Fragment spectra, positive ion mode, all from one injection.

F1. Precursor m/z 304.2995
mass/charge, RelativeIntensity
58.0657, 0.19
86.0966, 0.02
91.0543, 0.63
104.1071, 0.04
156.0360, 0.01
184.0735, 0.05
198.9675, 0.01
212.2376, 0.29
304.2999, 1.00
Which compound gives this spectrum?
[M]+ of C21H38N: Benzododecinium, CCCCCCCCCCCC[N+](C)(C)Cc1ccccc1, or an isomer much like it. Elutes at 6.1 min.
Fragment ions: 58.0657 C3H8N+; 91.0543 C7H7+; 212.2376 C14H30N+; 304.2999 precursor
Chance of each structure for C21H38N [M]+: 95% Benzododecinium, CCCCCCCCCCCC[N+](C)(C)Cc1ccccc1; 5% none of these

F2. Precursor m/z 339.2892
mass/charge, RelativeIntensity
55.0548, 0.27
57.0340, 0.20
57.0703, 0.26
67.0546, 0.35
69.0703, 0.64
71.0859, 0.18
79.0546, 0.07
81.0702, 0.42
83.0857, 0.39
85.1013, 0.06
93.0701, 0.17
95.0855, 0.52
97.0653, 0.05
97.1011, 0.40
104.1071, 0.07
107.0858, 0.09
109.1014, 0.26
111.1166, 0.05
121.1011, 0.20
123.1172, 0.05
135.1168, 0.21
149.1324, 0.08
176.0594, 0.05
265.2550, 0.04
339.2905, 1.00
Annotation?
Ion formula C21H39O3+; adduct and structure open. Elutes at 6.3 min.
Fragment ions: 55.0548 C4H7+; 57.0340 C3H5O+; 57.0703 C4H9+; 67.0546 C5H7+; 69.0703 C5H9+; 71.0859 C5H11+; 79.0546 C6H7+; 81.0702 C6H9+; 83.0857 C6H11+; 85.1013 C6H13+; 93.0701 C7H9+; 95.0855 C7H11+; 97.0653 C6H9O+; 97.1011 C7H13+; 107.0858 C8H11+; 109.1014 C8H13+; 111.1166 C8H15+; 121.1011 C9H13+; 123.1172 C9H15+; 135.1168 C10H15+; 149.1324 C11H17+; 339.2905 precursor

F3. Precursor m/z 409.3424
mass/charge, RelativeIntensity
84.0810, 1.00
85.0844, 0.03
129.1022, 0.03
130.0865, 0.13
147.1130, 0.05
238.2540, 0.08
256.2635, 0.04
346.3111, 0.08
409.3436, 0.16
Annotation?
Ion C24H45N2O3+, likely [M+H]+ of C24H44N2O3; structure open. Elutes at 5.9 min.
Fragment ions: 84.0810 C5H10N+; 130.0865 C6H12NO2+; 147.1130 C6H15N2O2+; 238.2540 C16H32N+; 346.3111 C23H40NO+; 409.3436 precursor

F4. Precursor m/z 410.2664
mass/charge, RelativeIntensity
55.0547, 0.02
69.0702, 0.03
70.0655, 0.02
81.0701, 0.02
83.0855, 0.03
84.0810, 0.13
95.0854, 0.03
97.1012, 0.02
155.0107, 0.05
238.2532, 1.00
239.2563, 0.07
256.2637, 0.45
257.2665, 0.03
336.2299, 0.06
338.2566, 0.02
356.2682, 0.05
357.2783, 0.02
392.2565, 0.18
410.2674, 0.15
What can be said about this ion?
[M+H]+ of LPE O-14:1, C19H40NO6P. Elutes at 5.8 min.
Fragment ions: 84.0810 C5H10N+; 155.0107 C3H8O5P+; 238.2532 C16H32N+; 256.2637 C16H34NO+; 336.2299 C16H35NO4P+; 392.2565 C19H39NO5P+; 410.2674 precursor

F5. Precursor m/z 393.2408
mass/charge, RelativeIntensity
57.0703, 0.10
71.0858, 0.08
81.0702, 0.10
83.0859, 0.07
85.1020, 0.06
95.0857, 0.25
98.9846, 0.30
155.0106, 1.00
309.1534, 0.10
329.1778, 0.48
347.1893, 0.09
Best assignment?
Ion formula C19H38O6P+; adduct and structure open. Elutes at 6.2 min.
Fragment ions: 57.0703 C4H9+; 71.0858 C5H11+; 81.0702 C6H9+; 83.0859 C6H11+; 85.1020 C6H13+; 95.0857 C7H11+; 98.9846 H4O4P+; 155.0106 C3H8O5P+

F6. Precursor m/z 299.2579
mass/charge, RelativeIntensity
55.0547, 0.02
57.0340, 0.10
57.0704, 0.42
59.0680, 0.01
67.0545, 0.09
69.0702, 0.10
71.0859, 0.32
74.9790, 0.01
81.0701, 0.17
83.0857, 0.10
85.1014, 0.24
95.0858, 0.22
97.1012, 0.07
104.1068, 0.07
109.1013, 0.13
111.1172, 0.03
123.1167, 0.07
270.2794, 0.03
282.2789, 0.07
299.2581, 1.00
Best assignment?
Ion formula C18H35O3+; adduct and structure open. Elutes at 6.2 min.
Fragment ions: 55.0547 C4H7+; 57.0340 C3H5O+; 57.0704 C4H9+; 67.0545 C5H7+; 69.0702 C5H9+; 71.0859 C5H11+; 81.0701 C6H9+; 83.0857 C6H11+; 85.1014 C6H13+; 95.0858 C7H11+; 97.1012 C7H13+; 109.1013 C8H13+; 111.1172 C8H15+; 123.1167 C9H15+; 299.2581 precursor

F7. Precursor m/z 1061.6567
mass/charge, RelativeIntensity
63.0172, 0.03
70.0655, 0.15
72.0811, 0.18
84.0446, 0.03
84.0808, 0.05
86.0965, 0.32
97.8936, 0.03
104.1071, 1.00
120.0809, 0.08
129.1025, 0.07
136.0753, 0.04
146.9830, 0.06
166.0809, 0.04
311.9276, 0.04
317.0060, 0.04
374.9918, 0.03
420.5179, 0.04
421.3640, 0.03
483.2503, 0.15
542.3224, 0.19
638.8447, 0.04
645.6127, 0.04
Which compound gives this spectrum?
Ion formula C52H100N2NaO14P2+; adduct and structure open. Likely class: Glycerophospholipids. Elutes at 6.1 min.
Fragment ions: 70.0655 C4H8N+; 72.0811 C4H10N+; 84.0808 C5H10N+; 86.0965 C5H12N+; 104.1071 C5H14NO+; 120.0809 C8H10N+; 129.1025 C6H13N2O+; 146.9830 C2H5NaO4P+

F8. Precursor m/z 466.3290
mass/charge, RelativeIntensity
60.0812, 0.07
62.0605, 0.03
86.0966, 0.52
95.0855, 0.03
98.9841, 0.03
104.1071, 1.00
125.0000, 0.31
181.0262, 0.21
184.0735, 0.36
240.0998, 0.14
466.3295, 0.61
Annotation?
[M+H]+ of LPC O-15:1, C23H48NO6P. Elutes at 6.1 min.
Fragment ions: 60.0812 C3H10N+; 86.0966 C5H12N+; 104.1071 C5H14NO+; 125.0000 C2H6O4P+; 181.0262 C5H10O5P+; 184.0735 C5H15NO4P+; 240.0998 C8H19NO5P+; 466.3295 precursor

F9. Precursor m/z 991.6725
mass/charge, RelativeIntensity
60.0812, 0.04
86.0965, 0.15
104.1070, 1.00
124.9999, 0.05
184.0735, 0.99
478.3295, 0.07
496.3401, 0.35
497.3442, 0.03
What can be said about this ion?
Ion formula C48H101N2O14P2+; adduct and structure open. Likely class: Glycerophospholipids. Elutes at 6.2 min.
Fragment ions: 60.0812 C3H10N+; 86.0965 C5H12N+; 104.1070 C5H14NO+; 124.9999 C2H6O4P+; 184.0735 C5H15NO4P+; 478.3295 C24H49NO6P+; 496.3401 C24H51NO7P+

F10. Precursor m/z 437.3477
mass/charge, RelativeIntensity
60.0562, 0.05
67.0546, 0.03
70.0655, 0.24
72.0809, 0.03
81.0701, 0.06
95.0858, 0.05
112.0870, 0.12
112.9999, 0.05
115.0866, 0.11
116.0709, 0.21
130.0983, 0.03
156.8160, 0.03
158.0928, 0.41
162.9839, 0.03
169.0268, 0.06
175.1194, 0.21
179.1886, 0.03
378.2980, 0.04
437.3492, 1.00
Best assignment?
Ion C24H45N4O3+, likely [M+H]+ of C24H44N4O3; structure open. Elutes at 5.8 min.
Fragment ions: 67.0546 C5H7+; 70.0655 C4H8N+; 72.0809 C4H10N+; 81.0701 C6H9+; 95.0858 C7H11+; 112.0870 C5H10N3+; 115.0866 C5H11N2O+; 116.0709 C5H10NO2+; 130.0983 C5H12N3O+; 158.0928 C6H12N3O2+; 175.1194 C6H15N4O2+; 378.2980 C21H38N4O2+•; 437.3492 precursor

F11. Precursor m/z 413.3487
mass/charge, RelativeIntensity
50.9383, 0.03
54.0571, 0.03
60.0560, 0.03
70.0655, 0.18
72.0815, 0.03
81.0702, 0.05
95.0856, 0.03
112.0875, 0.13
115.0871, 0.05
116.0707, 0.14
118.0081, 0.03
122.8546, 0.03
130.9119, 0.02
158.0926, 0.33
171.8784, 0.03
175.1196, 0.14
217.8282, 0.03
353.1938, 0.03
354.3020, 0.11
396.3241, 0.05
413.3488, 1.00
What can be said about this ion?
Level 3: C22H44N4O3 | [M+H]+ | C16:0 N-Acyl Arginine or isomer | CCCCCCCCCCCCCCCC(=O)NC(CCCN=C(N)N)C(=O)O Chain isomers are possible. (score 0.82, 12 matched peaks). Elutes at 6.0 min.
Fragment ions: 70.0655 C4H8N+; 72.0815 C4H10N+; 81.0702 C6H9+; 95.0856 C7H11+; 112.0875 C5H10N3+; 115.0871 C5H11N2O+; 116.0707 C5H10NO2+; 158.0926 C6H12N3O2+; 175.1196 C6H15N4O2+; 354.3020 C21H40NO3+; 396.3241 C22H42N3O3+; 413.3488 precursor

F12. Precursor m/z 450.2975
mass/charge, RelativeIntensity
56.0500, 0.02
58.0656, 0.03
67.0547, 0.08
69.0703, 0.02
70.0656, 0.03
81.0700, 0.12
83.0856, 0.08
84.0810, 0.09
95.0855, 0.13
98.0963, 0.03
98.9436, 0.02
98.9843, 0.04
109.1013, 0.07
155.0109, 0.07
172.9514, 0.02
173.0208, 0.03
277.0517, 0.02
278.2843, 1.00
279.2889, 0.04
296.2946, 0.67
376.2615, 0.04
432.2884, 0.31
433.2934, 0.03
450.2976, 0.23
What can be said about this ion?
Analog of LPE O-16:1; mass difference +12.0000, +C. 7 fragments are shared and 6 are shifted. Ion C22H45NO6P+, neutral C22H44NO6P. The link is tentative. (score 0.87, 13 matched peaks). Elutes at 6.2 min.
Fragment ions: 81.0700 C6H9+; 83.0856 C6H11+; 84.0810 C5H10N+; 95.0855 C7H11+; 98.0963 C6H12N+; 98.9843 H4O4P+; 109.1013 C8H13+; 155.0109 C3H8O5P+; 278.2843 C19H36N+; 296.2946 C19H38NO+; 376.2615 C19H39NO4P+; 432.2884 C22H43NO5P+; 450.2976 precursor

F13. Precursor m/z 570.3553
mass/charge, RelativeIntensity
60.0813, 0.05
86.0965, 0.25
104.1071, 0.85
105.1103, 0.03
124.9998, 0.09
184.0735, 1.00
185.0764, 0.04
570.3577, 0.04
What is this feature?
Fragments are those of a lysophosphatidylcholine. Mass fits LPC 22:5, C30H52NO7P, as [M+H]+. Elutes at 6.2 min.
Fragment ions: 60.0813 C3H10N+; 86.0965 C5H12N+; 104.1071 C5H14NO+; 124.9998 C2H6O4P+; 184.0735 C5H15NO4P+; 570.3577 precursor

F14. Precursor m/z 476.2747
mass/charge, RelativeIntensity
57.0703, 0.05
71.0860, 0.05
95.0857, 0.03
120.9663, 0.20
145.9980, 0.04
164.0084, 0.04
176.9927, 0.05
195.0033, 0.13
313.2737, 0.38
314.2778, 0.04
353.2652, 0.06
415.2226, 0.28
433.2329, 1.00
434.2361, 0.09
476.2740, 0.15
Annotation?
C21H44NO7P, seen as [M+Na]+: LPE 16:0. Elutes at 6.2 min.
Fragment ions: 57.0703 C4H9+; 71.0860 C5H11+; 95.0857 C7H11+; 145.9980 C2H6NNaO3P+; 164.0084 C2H8NNaO4P+; 176.9927 C3H7NaO5P+; 195.0033 C3H9NaO6P+; 313.2737 C19H37O3+; 353.2652 C19H38NaO4+; 415.2226 C19H37NaO6P+; 433.2329 C19H39NaO7P+; 476.2740 precursor

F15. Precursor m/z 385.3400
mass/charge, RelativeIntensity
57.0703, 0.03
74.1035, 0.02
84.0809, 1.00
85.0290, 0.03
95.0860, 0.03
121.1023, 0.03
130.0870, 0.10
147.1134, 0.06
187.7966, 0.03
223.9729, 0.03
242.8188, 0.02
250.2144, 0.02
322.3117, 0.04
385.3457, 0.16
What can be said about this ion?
Ion C22H45N2O3+, likely [M+H]+ of C22H44N2O3; structure open. Elutes at 6.1 min.
Fragment ions: 84.0809 C5H10N+; 130.0870 C6H12NO2+; 147.1134 C6H15N2O2+; 322.3117 C21H40NO+; 385.3457 precursor
Chance of each structure for C22H44N2O3 [M+H]+: 18% 2-amino-6-(hexadecanoylamino)hexanoic acid, CCCCCCCCCCCCCCCC(=O)NCCCCC(N)C(=O)O; 12% Lys-C16:0, CCCCCCCCCCCCCCCC(=O)NC(CCCCN)C(=O)O; 70% none of these

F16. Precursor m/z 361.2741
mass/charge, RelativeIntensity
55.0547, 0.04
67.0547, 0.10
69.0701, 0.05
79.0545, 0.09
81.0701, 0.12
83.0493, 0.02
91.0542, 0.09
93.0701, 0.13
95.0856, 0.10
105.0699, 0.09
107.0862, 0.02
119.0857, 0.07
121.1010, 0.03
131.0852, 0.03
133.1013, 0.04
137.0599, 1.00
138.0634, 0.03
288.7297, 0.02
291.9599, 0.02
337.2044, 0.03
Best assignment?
Ion formula C23H37O3+; adduct and structure open. Elutes at 5.9 min.
Fragment ions: 67.0547 C5H7+; 69.0701 C5H9+; 79.0545 C6H7+; 81.0701 C6H9+; 91.0542 C7H7+; 93.0701 C7H9+; 95.0856 C7H11+; 105.0699 C8H9+; 119.0857 C9H11+; 137.0599 C8H9O2+

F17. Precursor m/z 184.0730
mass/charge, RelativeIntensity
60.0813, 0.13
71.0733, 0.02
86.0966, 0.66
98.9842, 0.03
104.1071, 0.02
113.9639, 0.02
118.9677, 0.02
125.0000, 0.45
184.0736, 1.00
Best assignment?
Ion formula C5H15NO4P+; adduct and structure open. Elutes at 6.1 min.
Fragment ions: 60.0813 C3H10N+; 86.0966 C5H12N+; 125.0000 C2H6O4P+; 184.0736 precursor

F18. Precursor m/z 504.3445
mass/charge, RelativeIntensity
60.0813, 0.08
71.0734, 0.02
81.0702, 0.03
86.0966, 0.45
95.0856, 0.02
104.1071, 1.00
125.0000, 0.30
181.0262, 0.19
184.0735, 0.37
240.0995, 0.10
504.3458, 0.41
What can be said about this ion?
Ion C26H51NO6P+, likely [M+H]+ of C26H50NO6P; structure open. Likely class: Glycerophospholipids. Elutes at 6.2 min.
Fragment ions: 60.0813 C3H10N+; 86.0966 C5H12N+; 104.1071 C5H14NO+; 125.0000 C2H6O4P+; 181.0262 C5H10O5P+; 184.0735 C5H15NO4P+; 240.0995 C8H19NO5P+; 504.3458 precursor

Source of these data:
Organism: Mus musculus
Acquired on: Q Exactive
Preparation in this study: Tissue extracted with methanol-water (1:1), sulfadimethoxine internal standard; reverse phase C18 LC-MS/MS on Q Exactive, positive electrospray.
This injection: extract: methanol-water (1:1); method: reverse phase C18, positive ESI, Q Exactive
Project: ABX 3D Mouse Plates 1-16
